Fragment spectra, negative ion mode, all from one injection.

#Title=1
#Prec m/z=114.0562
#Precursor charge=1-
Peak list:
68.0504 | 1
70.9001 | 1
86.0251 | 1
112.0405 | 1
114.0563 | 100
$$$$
Composition C5H8NO2-; not identified further. Estimated probability 1.00. Retention time: 7.1 min. Collision energy 77.

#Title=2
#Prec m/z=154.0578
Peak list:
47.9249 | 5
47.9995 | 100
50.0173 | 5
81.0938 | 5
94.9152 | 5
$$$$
Unknown. Retention time: 7.1 min. Collision energy 77.

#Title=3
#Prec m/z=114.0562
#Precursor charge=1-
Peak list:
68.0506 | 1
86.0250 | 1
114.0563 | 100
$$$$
Composition C5H8NO2-; not identified further. Likely class: Carboxylic acids and derivatives. Estimated probability 1.00. Retention time: 7.1 min. Collision energy 77.

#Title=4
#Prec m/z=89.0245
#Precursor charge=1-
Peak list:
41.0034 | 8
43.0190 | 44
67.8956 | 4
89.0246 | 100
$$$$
Composition C3H5O3-; not identified further. Estimated probability 1.00. Retention time: 7.1 min. Collision energy 77.

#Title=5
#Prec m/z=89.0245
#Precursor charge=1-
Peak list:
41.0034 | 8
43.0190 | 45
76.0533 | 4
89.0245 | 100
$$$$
Composition C3H5O3-; not identified further. Estimated probability 1.00. Retention time: 7.2 min. Collision energy 77.

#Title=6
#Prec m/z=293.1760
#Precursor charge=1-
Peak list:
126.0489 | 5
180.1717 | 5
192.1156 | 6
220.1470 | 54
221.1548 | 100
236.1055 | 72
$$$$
Level 4: C17H25O4-. Retention time: 7.2 min. Collision energy 77.

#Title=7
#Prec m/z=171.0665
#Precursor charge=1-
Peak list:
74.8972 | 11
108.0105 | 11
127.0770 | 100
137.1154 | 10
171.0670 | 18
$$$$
Ion C8H11O4-, likely [M-H]- of C8H12O4; structure open. Estimated probability 0.93. Retention time: 7.2 min. Collision energy 77.
Structure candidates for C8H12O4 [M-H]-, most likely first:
22% 1,4-Cyclohexanedicarboxylic acid, O=C(O)C1CCC(C(=O)O)CC1
78% something else

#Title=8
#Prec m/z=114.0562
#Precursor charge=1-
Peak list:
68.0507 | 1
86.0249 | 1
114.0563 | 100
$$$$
Composition C5H8NO2-; not identified further. Likely class: Carboxylic acids and derivatives. Estimated probability 1.00. Retention time: 7.3 min. Collision energy 77.

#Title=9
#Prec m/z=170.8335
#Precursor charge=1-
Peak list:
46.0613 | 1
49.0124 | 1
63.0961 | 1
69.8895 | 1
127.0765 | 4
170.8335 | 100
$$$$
No confident match or formula. Retention time: 7.3 min. Collision energy 77.

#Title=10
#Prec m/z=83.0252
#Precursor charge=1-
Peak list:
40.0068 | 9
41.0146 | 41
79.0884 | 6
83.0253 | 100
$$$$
Composition C3H3N2O-; not identified further. Estimated probability 1.00. Retention time: 7.3 min. Collision energy 77.

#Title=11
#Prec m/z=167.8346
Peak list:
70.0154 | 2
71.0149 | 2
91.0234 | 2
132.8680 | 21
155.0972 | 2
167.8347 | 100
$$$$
Not annotated. Retention time: 7.3 min. Collision energy 77.

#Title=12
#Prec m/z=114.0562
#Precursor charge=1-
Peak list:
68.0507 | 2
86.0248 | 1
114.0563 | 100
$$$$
Composition C5H8NO2-; not identified further. Likely class: Carboxylic acids and derivatives. Estimated probability 1.00. Retention time: 7.3 min. Collision energy 77.

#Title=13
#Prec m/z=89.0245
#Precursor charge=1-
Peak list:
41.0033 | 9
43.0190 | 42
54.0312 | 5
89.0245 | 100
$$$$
Composition C3H5O3-; not identified further. Estimated probability 1.00. Retention time: 7.4 min. Collision energy 77.

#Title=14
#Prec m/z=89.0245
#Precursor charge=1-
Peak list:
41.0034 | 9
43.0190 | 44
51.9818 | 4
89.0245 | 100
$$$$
Composition C3H5O3-; not identified further. Estimated probability 1.00. Retention time: 7.5 min. Collision energy 77.

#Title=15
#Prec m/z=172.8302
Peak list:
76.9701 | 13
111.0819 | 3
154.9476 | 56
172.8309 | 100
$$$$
Not annotated. Retention time: 7.5 min. Collision energy 77.

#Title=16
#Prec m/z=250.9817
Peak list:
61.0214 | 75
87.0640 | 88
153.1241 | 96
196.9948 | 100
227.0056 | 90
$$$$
No annotation. Retention time: 7.5 min. Collision energy 77.

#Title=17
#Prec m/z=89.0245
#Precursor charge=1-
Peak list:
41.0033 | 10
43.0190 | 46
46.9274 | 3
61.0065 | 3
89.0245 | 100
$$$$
Composition C3H5O3-; not identified further. Estimated probability 1.00. Retention time: 7.5 min. Collision energy 77.

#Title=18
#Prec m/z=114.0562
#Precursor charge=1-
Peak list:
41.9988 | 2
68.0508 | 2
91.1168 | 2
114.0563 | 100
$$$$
Composition C5H8NO2-; not identified further. Estimated probability 1.00. Retention time: 7.6 min. Collision energy 77.

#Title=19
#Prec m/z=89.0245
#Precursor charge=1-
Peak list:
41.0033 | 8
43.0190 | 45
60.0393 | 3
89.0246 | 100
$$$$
Composition C3H5O3-; not identified further. Estimated probability 1.00. Retention time: 7.6 min. Collision energy 77.

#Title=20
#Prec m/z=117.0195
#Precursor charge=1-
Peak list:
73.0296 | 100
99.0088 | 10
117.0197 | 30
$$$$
Ion C4H5O4-, likely [M-H]- of C4H6O4; structure open. Estimated probability 0.95. Retention time: 7.7 min. Collision energy 77.
Structure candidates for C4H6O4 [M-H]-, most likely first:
36% Succinic acid, O=C(O)CCC(=O)O
64% something else

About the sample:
Organism or sample type: Escherichia coli
Mass spectrometer: Thermo Orbitrap Exploris 240
Sample: strain: clinical isolate; material: bacterial cell pellet; dose: 4x MIC; time: 4 h
Title: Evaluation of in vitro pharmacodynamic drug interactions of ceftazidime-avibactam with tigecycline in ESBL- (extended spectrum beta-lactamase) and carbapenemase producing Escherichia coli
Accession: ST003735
